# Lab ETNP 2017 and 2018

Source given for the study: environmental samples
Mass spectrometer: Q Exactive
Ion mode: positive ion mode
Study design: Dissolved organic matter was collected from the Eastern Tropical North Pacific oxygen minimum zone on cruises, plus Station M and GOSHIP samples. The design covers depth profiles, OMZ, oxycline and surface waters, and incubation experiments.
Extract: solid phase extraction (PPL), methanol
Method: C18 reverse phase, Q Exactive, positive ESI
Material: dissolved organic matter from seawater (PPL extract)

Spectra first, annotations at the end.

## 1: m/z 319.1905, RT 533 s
95.085 | 200 C7H11+; 107.086 | 179 C8H11+; 109.065 | 169 C7H9O+; 121.101 | 203 C9H13+ loss of C10H14O4; 131.086 | 176 C10H11+ loss of C9H16O4; 145.102 | 226 C11H13+ loss of C8H14O4; 157.101 | 258 C12H13+ loss of C7H14O4; 159.117 | 237 C12H15+ loss of C7H12O4; 171.117 | 274 C13H15+ loss of C6H12O4; 185.133 | 186 C14H17+ loss of C5H10O4; 213.128 | 200 C15H17O+ loss of C4H10O3; 241.160 | 211; 255.175 | 185 C18H23O+ loss of CH2O2 + H2O; 257.267 | 309; 259.133 | 203 C16H19O3+ loss of C3H8O; 259.169 | 237 C17H23O2+ loss of C2H4O2; 273.149 | 262 C17H21O3+ loss of C2H6O; 273.185 | 389 C18H25O2+ loss of CH2O2; 283.170 | 232 C19H23O2+ loss of 2 H2O; 301.144 | 250; 301.180 | 526 C19H25O3+ loss of H2O; 319.190 | 999 C19H27O4+ precursor
## 2: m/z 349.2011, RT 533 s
119.086 | 260 C9H11+; 133.101 | 263 C10H13+; 159.117 | 281 C12H15+ loss of C8H14O5; 173.096 | 347 C12H13O+ loss of C8H16O4; 183.117 | 269 C14H15+ loss of C6H14O5; 193.086 | 351 C11H13O3+ loss of C9H16O2; 197.132 | 268 C15H17+ loss of C5H12O5; 203.107 | 398 C13H15O2+ loss of C7H14O3; 211.148 | 396 C16H19+ loss of C4H10O5; 219.102 | 478 C13H15O3+ loss of C7H14O2; 221.117 | 289 C13H17O3+ loss of C7H12O2; 229.122 | 338 C15H17O2+ loss of C5H12O3; 247.097 | 282 C14H15O4+ loss of C6H14O; 257.154 | 897 C17H21O2+ loss of C3H8O3; 261.149 | 254 C16H21O3+ loss of C4H8O2; 271.170 | 379 C18H23O2+ loss of C2H6O3; 275.165 | 276 C17H23O3+ loss of C3H6O2; 285.184 | 700 C19H25O2+ loss of CH2O2 + H2O; 303.196 | 356 C19H27O3+ loss of CH2O2; 313.180 | 501 C20H25O3+ loss of 2 H2O; 331.190 | 732 C20H27O4+ loss of H2O; 349.201 | 999 C20H29O5+ precursor
## 3: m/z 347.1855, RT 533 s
95.085 | 152 C7H11+; 107.086 | 115 C8H11+; 121.101 | 159 C9H13+; 133.101 | 148 C10H13+; 145.101 | 182 C11H13+; 157.102 | 147 C12H13+ loss of C8H14O5; 159.117 | 175 C12H15+ loss of C8H12O5; 171.117 | 159 C13H15+ loss of C7H12O5; 187.112 | 132 C13H15O+ loss of C7H12O4; 209.133 | 126 C16H17+ loss of C4H10O5; 227.144 | 146 C16H19O+ loss of C4H8O4; 241.160 | 129 C17H21O+ loss of C3H6O4; 255.175 | 114 C18H23O+ loss of C2H4O4; 269.154 | 206 C18H21O2+ loss of C2H6O3; 273.185 | 117 C18H25O2+ loss of C2H2O3; 283.170 | 235 C19H23O2+ loss of CH2O2 + H2O; 287.166 | 216; 301.181 | 319 C19H25O3+ loss of CH2O2; 311.164 | 218 C20H23O3+ loss of 2 H2O; 315.159 | 130 C19H23O4+ loss of CH4O; 329.175 | 462 C20H25O4+ loss of H2O; 347.184 | 999 C20H27O5+ precursor
## 4: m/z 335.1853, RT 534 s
81.070 | 206 C6H9+; 105.070 | 229 C8H9+; 107.086 | 252 C8H11+; 109.101 | 250 C8H13+; 119.085 | 261 C9H11+; 121.101 | 231 C9H13+; 133.101 | 275 C10H13+; 145.101 | 199 C11H13+ loss of C8H14O5; 159.117 | 243 C12H15+ loss of C7H12O5; 173.096 | 217 C12H13O+ loss of C7H14O4; 187.112 | 204 C13H15O+ loss of C6H12O4; 243.138 | 191 C16H19O2+ loss of C3H8O3; 257.155 | 468 C17H21O2+ loss of C2H6O3; 271.169 | 307 C18H23O2+ loss of CH2O2 + H2O; 275.165 | 268 C17H23O3+ loss of C2H4O2; 285.149 | 264 C18H21O3+ loss of CH6O2; 289.180 | 339 C18H25O3+ loss of CH2O2; 299.165 | 194 C19H23O3+ loss of 2 H2O; 303.160 | 195 C18H23O4+ loss of CH4O; 317.174 | 493 C19H25O4+ loss of H2O; 317.211 | 238; 335.184 | 999 C19H27O5+ precursor
## 5: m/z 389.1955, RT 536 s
81.070 | 62 C6H9+; 93.070 | 60 C7H9+; 95.086 | 66 C7H11+; 105.070 | 74 C8H9+; 119.086 | 102 C9H11+; 121.101 | 64 C9H13+; 131.086 | 67 C10H11+; 133.101 | 77 C10H13+; 135.081 | 63 C9H11O+; 145.102 | 78 C11H13+; 159.117 | 62 C12H15+; 161.096 | 66 C11H13O+; 171.118 | 70 C13H15+; 183.117 | 62 C14H15+; 195.118 | 71 C15H15+ loss of C7H14O6; 241.121 | 65; 283.171 | 62; 311.164 | 93 C20H23O3+ loss of C2H6O3; 325.180 | 87 C21H25O3+ loss of CH2O2 + H2O; 371.186 | 121 C22H27O5+ loss of H2O; 371.224 | 74; 389.194 | 999 C22H29O6+ precursor
## 6: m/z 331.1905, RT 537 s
109.101 | 251 C8H13+; 111.117 | 178 C8H15+; 119.086 | 119 C9H11+; 133.101 | 121 C10H13+ loss of C10H14O4; 157.101 | 130 C12H13+ loss of C8H14O4; 159.081 | 202 C11H11O+ loss of C9H16O3; 169.102 | 118 C13H13+ loss of C7H14O4; 171.117 | 119 C13H15+ loss of C7H12O4; 173.097 | 130 C12H13O+ loss of C8H14O3; 183.117 | 151 C14H15+ loss of C6H12O4; 185.096 | 143 C13H13O+ loss of C7H14O3; 197.133 | 124 C15H17+ loss of C5H10O4; 211.111 | 123 C15H15O+ loss of C5H12O3; 225.163 | 177 C17H21+ loss of C3H6O4; 257.154 | 137 C17H21O2+ loss of C3H6O2; 267.174 | 150 C19H23O+ loss of CH2O2 + H2O; 271.170 | 152 C18H23O2+ loss of C2H4O2; 285.150 | 130; 285.185 | 301 C19H25O2+ loss of CH2O2; 295.168 | 145; 313.180 | 386 C20H25O3+ loss of H2O; 331.190 | 999 C20H27O4+ precursor
## 7: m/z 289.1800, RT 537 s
90.977 | 220; 95.086 | 148 C7H11+ loss of C11H14O3; 107.085 | 153 C8H11+ loss of C10H14O3; 119.086 | 182 C9H11+ loss of C9H14O3; 121.101 | 208 C9H13+ loss of C9H12O3; 133.101 | 157 C10H13+ loss of C8H12O3; 145.101 | 218 C11H13+ loss of C7H12O3; 157.101 | 156 C12H13+ loss of C6H12O3; 159.117 | 183 C12H15+ loss of C6H10O3; 169.102 | 153 C13H13+ loss of C5H12O3; 171.117 | 228 C13H15+ loss of C5H10O3; 173.133 | 178 C13H17+ loss of C5H8O3; 183.117 | 164 C14H15+ loss of C4H10O3; 185.133 | 156 C14H17+ loss of C4H8O3; 187.112 | 246 C13H15O+ loss of C5H10O2; 189.128 | 170 C13H17O+ loss of C5H8O2; 229.123 | 195 C15H17O2+ loss of C3H8O; 229.159 | 349 C16H21O+ loss of C2H4O2; 243.175 | 337 C17H23O+ loss of CH2O2; 271.134 | 174; 271.170 | 515 C18H23O2+ loss of H2O; 289.180 | 999 C18H25O3+ precursor
## 8: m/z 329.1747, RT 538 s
83.049 | 48 C5H7O+; 95.086 | 58 C7H11+; 105.070 | 49 C8H9+; 119.086 | 64 C9H11+; 145.101 | 48 C11H13+ loss of C9H12O4; 157.101 | 60 C12H13+ loss of C8H12O4; 175.075 | 53 C11H11O2+ loss of C9H14O2; 183.117 | 65 C14H15+ loss of C6H10O4; 197.133 | 54 C15H17+ loss of C5H8O4; 209.133 | 53 C16H17+ loss of C4H8O4; 223.148 | 56 C17H19+ loss of C3H6O4; 227.107 | 51 C15H15O2+ loss of C5H10O2; 237.127 | 54 C17H17O+ loss of C3H8O3; 241.159 | 50 C17H21O+ loss of C3H4O3; 255.138 | 54 C17H19O2+ loss of C3H6O2; 255.174 | 56 C18H23O+ loss of C2H2O3; 265.158 | 60; 269.154 | 87 C18H21O2+ loss of C2H4O2; 283.170 | 138 C19H23O2+ loss of CH2O2; 311.164 | 147 C20H23O3+ loss of H2O; 311.202 | 59; 329.173 | 999 C20H25O4+ precursor
## 9: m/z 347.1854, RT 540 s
95.086 | 150 C7H11+; 107.086 | 203 C8H11+; 121.101 | 133 C9H13+; 123.081 | 127 C8H11O+; 133.101 | 156 C10H13+; 157.101 | 132 C12H13+ loss of C8H14O5; 159.117 | 128 C12H15+ loss of C8H12O5; 171.117 | 169 C13H15+ loss of C7H12O5; 199.148 | 126 C15H19+ loss of C5H8O5; 209.133 | 128 C16H17+ loss of C4H10O5; 227.144 | 160 C16H19O+ loss of C4H8O4; 241.123 | 137 C16H17O2+ loss of C4H10O3; 241.158 | 172 C17H21O+ loss of C3H6O4; 255.139 | 132 C17H19O2+ loss of C3H8O3; 269.154 | 222 C18H21O2+ loss of C2H6O3; 283.170 | 246 C19H23O2+ loss of CH2O2 + H2O; 287.164 | 240 C18H23O3+ loss of C2H4O2; 301.181 | 217 C19H25O3+ loss of CH2O2; 311.164 | 216 C20H23O3+ loss of 2 H2O; 329.175 | 444 C20H25O4+ loss of H2O; 329.212 | 129; 347.185 | 999 C20H27O5+ precursor
## 10: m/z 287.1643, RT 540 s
93.070 | 114 C7H9+ loss of C11H14O3; 119.086 | 148 C9H11+ loss of C9H12O3; 145.101 | 127 C11H13+ loss of C7H10O3; 149.060 | 185 C9H9O2+ loss of C9H14O; 157.101 | 158 C12H13+ loss of C6H10O3; 159.117 | 127 C12H15+ loss of C6H8O3; 171.117 | 106 C13H15+ loss of C5H8O3; 173.096 | 370 C12H13O+ loss of C6H10O2; 183.117 | 108 C14H15+ loss of C4H8O3; 185.133 | 172 C14H17+ loss of C4H6O3; 187.112 | 122 C13H15O+ loss of C5H8O2; 199.112 | 132 C14H15O+ loss of C4H8O2; 199.148 | 145 C15H19+ loss of C3H4O3; 213.091 | 176 C14H13O2+ loss of C4H10O; 223.149 | 111 C17H19+ loss of CH2O2 + H2O; 227.108 | 138 C15H15O2+ loss of C3H8O; 227.144 | 237 C16H19O+ loss of C2H4O2; 241.123 | 121 C16H17O2+ loss of C2H6O; 241.160 | 254; 245.154 | 124 C16H21O2+ loss of C2H2O; 269.154 | 352 C18H21O2+ loss of H2O; 287.164 | 999 C18H23O3+ precursor
## 11: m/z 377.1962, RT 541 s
93.070 | 190 C7H9+; 95.086 | 218 C7H11+; 107.086 | 245 C8H11+; 109.101 | 200 C8H13+; 119.086 | 188 C9H11+; 133.101 | 236 C10H13+; 145.102 | 217 C11H13+; 159.117 | 202 C12H15+; 169.101 | 189 C13H13+; 171.117 | 202 C13H15+; 175.112 | 191 C12H15O+; 183.117 | 197 C14H15+ loss of C7H14O6; 222.982 | 261; 271.170 | 200 C18H23O2+ loss of C3H6O4; 281.153 | 201; 285.149 | 185 C18H21O3+ loss of C3H8O3; 299.164 | 194 C19H23O3+ loss of C2H6O3; 303.898 | 396; 313.180 | 227 C20H25O3+ loss of CH2O2 + H2O; 341.174 | 198 C21H25O4+ loss of 2 H2O; 359.185 | 409 C21H27O5+ loss of H2O; 377.197 | 999 C21H29O6+ precursor
## 12: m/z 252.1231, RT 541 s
80.948 | 10; 133.101 | 10; 178.050 | 40 C9H8NO3+ loss of C4H10O; 192.137 | 12; 196.061 | 965 C9H10NO4+ loss of C4H8; 220.134 | 15; 224.092 | 874 C11H14NO4+ loss of C2H4; 234.157 | 10; 252.123 | 999 C13H18NO4+ precursor

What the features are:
1 (319.1905): Ion formula C19H27O4+; adduct and structure open. Confidence 1.00.
2 (349.2011): Ion formula C20H29O5+; adduct and structure open.
3 (347.1855): Ion formula C20H27O5+; adduct and structure open.
4 (335.1853): Ion formula C19H27O5+; adduct and structure open. Confidence 1.00.
5 (389.1955): Ion formula C22H29O6+; adduct and structure open. Confidence 1.00.
6 (331.1905): Ion formula C20H27O4+; adduct and structure open. Confidence 1.00.
7 (289.1800): Ion formula C18H25O3+; adduct and structure open.
8 (329.1747): Ion formula C20H25O4+; adduct and structure open. Confidence 0.99.
9 (347.1854): Ion formula C20H27O5+; adduct and structure open.
10 (287.1643): Ion formula C18H23O3+; adduct and structure open. Confidence 1.00.
11 (377.1962): Likely formula C21H28O6 ([M+H]+, ion C21H29O6+). Confidence 0.90.
12 (252.1231): Ion formula C13H18NO4+; adduct and structure open. Class: Pyridines and derivatives. Confidence 1.00.
